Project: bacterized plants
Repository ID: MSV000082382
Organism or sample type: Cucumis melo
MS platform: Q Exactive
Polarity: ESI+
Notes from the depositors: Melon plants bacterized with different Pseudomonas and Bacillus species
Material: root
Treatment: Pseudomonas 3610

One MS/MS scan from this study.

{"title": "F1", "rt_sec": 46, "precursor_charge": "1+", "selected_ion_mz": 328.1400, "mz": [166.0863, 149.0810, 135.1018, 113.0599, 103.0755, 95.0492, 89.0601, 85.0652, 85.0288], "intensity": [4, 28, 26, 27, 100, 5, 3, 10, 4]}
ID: Tentative composition C15H22NO7+. Confidence 0.52.
Peak assignments: m/z 85.0652 C5H9O+; m/z 95.0492 C6H7O+; m/z 103.0755 C5H11O2+; m/z 113.0599 C6H9O2+; m/z 135.1018 C6H15O3+; m/z 149.0810 C6H13O4+
